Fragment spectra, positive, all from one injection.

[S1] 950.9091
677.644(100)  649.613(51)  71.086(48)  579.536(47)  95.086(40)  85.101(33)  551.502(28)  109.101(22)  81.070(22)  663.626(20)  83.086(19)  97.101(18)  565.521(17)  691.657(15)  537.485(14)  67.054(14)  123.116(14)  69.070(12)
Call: Peaks explained: 677.644 C44H85O4+, 649.613 C42H81O4+, 71.086 C5H11+. Lipid: TG 57:0 (C60H116O6, [M+NH4]+). Only the total of carbons and double bonds is known.

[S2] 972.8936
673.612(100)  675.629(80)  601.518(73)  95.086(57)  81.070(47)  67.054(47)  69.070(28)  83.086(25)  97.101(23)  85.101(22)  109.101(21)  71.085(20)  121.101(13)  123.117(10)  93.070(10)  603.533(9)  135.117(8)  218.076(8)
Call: Main product ions: 675.629 C44H83O4+, 673.612 C44H81O4+, 601.518 C39H69O4+, 95.086 C7H11+, 81.070 C6H9+, 67.054 C5H7+. triacylglycerol; TG 59:3; C62H114O6; [M+NH4]+.

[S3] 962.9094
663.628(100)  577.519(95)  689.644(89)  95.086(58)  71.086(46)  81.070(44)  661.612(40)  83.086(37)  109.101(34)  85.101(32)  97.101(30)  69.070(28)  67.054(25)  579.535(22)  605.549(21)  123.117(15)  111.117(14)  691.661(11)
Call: Fragments: 689.644 C45H85O4+, 663.628 C43H83O4+, 577.519 C37H69O4+, 95.086 C7H11+. [M+NH4]+ of TG 58:1, C61H116O6 (rule-based lipid annotation).

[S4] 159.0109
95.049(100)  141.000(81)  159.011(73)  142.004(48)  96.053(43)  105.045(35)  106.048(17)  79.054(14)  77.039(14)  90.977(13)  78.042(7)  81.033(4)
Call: Main product ions: 141.000 C6H5O2S+, 95.049 C6H7O+, 79.054 C6H7+, 77.039 C6H5+. [M+H]+ of C6H6O3S: Benzenesulfonic acid, O=S(=O)(O)c1ccccc1. Confidence 0.96.
Chance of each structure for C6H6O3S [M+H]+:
Benzenesulfonic acid, O=S(=O)(O)c1ccccc1 96%
none of these 4%

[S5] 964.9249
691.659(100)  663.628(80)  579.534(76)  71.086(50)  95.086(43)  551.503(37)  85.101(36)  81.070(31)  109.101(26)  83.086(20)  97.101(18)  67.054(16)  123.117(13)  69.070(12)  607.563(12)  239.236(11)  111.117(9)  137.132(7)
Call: Assigned ions: 691.659 C45H87O4+, 663.628 C43H83O4+, 579.534 C37H71O4+, 71.086 C5H11+. Lipid: TG 58:0 (C61H118O6, [M+NH4]+). Only the total of carbons and double bonds is known.

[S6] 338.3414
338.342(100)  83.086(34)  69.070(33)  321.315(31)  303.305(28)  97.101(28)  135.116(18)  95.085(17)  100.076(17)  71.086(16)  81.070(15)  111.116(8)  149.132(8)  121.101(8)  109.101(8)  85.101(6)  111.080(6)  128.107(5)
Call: The precursor loses H3N (ammonia) to 321.315. C22H43NO, seen as [M+H]+: FA 22:1 amide.

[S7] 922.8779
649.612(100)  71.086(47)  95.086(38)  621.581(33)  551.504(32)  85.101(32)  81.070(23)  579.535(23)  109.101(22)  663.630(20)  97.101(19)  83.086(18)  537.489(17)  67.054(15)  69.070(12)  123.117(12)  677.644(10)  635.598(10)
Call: Main product ions: 649.612 C42H81O4+, 71.086 C5H11+. Lipid: TG 55:0 (C58H112O6, [M+NH4]+). Only the total of carbons and double bonds is known.

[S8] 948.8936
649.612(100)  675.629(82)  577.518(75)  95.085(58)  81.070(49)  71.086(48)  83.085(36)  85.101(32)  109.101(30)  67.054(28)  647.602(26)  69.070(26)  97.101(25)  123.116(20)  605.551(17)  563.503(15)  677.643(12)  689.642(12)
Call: Main product ions: 675.629 C44H83O4+, 649.612 C42H81O4+, 577.518 C37H69O4+, 95.085 C7H11+. Ion formula C60H118NO6+; adduct and structure open. Class: Glycerolipids. Confidence 0.99.

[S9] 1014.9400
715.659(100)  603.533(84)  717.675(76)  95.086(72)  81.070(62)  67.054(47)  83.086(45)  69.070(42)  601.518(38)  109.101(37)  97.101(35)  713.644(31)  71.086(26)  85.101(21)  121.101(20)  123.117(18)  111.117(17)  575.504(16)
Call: Peaks explained: 717.675 C47H89O4+, 715.659 C47H87O4+, 603.533 C39H71O4+, 95.086 C7H11+, 81.070 C6H9+, 67.054 C5H7+. Level 3: TG 62:3 | C65H120O6 | [M+NH4]+.

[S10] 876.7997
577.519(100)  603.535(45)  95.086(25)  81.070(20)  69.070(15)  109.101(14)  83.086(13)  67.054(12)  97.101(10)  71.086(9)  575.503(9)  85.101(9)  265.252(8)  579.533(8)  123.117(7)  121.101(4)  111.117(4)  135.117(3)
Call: Assigned ions: 603.535 C39H71O4+, 577.519 C37H69O4+, 95.086 C7H11+. Level 3: TG 52:2 | C55H102O6 | [M+NH4]+.

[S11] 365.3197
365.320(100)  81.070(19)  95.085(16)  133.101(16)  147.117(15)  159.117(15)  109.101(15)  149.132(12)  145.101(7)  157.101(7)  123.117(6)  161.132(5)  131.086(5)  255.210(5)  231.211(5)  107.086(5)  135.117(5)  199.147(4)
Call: Peaks explained: 159.117 C12H15+, 147.117 C11H15+, 133.101 C10H13+, 109.101 C8H13+, 95.085 C7H11+, 81.070 C6H9+. Ion formula C27H41+; adduct and structure open. Confidence 0.99.

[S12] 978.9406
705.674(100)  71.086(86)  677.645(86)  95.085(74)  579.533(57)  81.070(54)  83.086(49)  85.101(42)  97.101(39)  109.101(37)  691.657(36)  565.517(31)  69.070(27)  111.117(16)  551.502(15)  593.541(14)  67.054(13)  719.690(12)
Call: Assigned ions: 705.674 C46H89O4+, 71.086 C5H11+. Level 3: TG 59:0 | C62H120O6 | [M+NH4]+.

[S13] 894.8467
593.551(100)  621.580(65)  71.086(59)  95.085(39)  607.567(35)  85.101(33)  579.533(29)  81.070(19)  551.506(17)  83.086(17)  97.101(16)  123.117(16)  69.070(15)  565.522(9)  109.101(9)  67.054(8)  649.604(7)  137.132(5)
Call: Assigned ions: 593.551 C38H73O4+, 95.085 C7H11+, 71.086 C5H11+. triacylglycerol; TG 53:0; C56H108O6; [M+NH4]+. Sum composition; the individual chains are not resolved.

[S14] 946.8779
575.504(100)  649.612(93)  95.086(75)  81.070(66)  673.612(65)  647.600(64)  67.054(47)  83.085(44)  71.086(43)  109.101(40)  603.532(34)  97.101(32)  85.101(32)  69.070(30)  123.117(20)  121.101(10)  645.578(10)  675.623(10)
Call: Fragment formulas: 649.612 C42H81O4+, 575.504 C37H67O4+, 95.086 C7H11+. triacylglycerol; TG 57:2; C60H112O6; [M+NH4]+.

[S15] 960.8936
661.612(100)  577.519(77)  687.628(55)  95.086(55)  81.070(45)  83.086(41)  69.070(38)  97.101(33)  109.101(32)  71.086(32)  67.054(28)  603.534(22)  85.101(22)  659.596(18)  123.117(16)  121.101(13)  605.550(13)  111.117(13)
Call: Level 3: TG 58:2 | C61H114O6 | [M+NH4]+.

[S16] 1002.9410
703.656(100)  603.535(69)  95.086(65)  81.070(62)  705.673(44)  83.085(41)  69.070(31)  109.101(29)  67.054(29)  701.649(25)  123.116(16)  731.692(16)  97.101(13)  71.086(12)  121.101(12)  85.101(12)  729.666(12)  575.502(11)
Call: Peaks explained: 603.535 C39H71O4+, 95.086 C7H11+, 81.070 C6H9+. triacylglycerol; TG 61:2; C64H120O6; [M+NH4]+.

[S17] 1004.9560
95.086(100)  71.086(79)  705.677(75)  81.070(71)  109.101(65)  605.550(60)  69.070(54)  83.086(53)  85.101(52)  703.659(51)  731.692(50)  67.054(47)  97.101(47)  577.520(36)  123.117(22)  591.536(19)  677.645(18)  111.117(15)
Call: Assigned ions: 705.677 C46H89O4+, 605.550 C39H73O4+, 109.101 C8H13+, 95.086 C7H11+, 81.070 C6H9+, 71.086 C5H11+. Level 3: TG 61:1 | C64H122O6 | [M+NH4]+.

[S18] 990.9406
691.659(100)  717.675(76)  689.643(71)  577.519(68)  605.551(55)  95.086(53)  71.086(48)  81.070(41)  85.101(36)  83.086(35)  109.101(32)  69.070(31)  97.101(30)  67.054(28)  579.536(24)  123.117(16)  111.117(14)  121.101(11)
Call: Peaks explained: 717.675 C47H89O4+, 691.659 C45H87O4+, 689.643 C45H85O4+, 605.551 C39H73O4+, 577.519 C37H69O4+, 95.086 C7H11+. Lipid: TG 60:1 (C63H120O6, [M+NH4]+).

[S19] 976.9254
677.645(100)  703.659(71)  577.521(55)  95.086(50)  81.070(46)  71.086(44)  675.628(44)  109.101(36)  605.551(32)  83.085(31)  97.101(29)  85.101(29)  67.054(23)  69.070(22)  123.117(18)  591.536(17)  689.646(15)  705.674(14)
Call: Peaks explained: 703.659 C46H87O4+, 677.645 C44H85O4+. triacylglycerol; TG 59:1; C62H118O6; [M+NH4]+. Only the total of carbons and double bonds is known.

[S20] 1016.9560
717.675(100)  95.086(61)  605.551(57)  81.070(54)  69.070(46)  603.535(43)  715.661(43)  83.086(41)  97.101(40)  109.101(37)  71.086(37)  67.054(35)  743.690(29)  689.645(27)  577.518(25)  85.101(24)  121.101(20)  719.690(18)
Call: Assigned ions: 717.675 C47H89O4+, 605.551 C39H73O4+, 603.535 C39H71O4+, 95.086 C7H11+, 81.070 C6H9+, 69.070 C5H9+. triacylglycerol; TG 62:2; C65H122O6; [M+NH4]+.

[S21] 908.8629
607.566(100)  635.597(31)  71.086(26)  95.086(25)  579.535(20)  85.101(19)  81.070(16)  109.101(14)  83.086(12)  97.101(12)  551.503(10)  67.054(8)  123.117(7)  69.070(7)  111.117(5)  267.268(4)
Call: [M+NH4]+ of TG 54:0, C57H110O6 (rule-based lipid annotation).

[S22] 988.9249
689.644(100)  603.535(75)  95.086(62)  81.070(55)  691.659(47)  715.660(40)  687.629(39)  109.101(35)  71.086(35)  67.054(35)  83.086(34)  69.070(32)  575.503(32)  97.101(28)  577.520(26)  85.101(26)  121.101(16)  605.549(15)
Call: Fragment formulas: 689.644 C45H85O4+, 603.535 C39H71O4+. [M+NH4]+ of TG 60:2, C63H118O6 (rule-based lipid annotation). Only the total of carbons and double bonds is known.

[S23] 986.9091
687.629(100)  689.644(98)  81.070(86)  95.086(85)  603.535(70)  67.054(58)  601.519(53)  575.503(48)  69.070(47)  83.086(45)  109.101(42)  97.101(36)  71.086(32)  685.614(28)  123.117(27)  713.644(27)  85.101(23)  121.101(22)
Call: Peaks explained: 689.644 C45H85O4+, 687.629 C45H83O4+. Level 3: TG 60:3 | C63H116O6 | [M+NH4]+. Sum composition; the individual chains are not resolved.

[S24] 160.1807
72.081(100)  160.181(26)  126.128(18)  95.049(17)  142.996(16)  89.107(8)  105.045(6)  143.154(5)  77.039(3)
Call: Peaks explained: 143.154 C8H19N2+, 89.107 C4H13N2+, 72.081 C4H10N+. Ion formula C8H22N3+; adduct and structure open. Confidence 1.00.

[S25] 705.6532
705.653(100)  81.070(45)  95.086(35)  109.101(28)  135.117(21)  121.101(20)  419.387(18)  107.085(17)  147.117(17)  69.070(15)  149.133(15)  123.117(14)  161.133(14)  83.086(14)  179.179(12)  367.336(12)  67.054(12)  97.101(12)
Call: Main product ions: 135.117 C10H15+, 109.101 C8H13+, 95.086 C7H11+, 81.070 C6H9+. Formula only (level 4): ion C49H85O2+; adduct uncertain.

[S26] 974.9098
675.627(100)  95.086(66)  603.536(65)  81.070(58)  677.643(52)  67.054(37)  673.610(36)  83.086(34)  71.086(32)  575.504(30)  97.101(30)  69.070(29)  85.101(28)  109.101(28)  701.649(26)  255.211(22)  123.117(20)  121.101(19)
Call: [M+NH4]+ of TG 59:2, C62H116O6 (rule-based lipid annotation). Only the total of carbons and double bonds is known.

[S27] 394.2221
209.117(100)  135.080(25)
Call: Fragments: 209.117 C12H17O3+, 135.080 C9H11O+. [M+NH4]+ of C21H28O6: Bisphenol A bis(2,3-dihydroxypropyl) ether, CC(C)(c1ccc(OCC(O)CO)cc1)c1ccc(OCC(O)CO)cc1. Confidence 0.93.
Chance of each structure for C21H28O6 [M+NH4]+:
Bisphenol A bis(2,3-dihydroxypropyl) ether, CC(C)(c1ccc(OCC(O)CO)cc1)c1ccc(OCC(O)CO)cc1 93%
none of these 7%
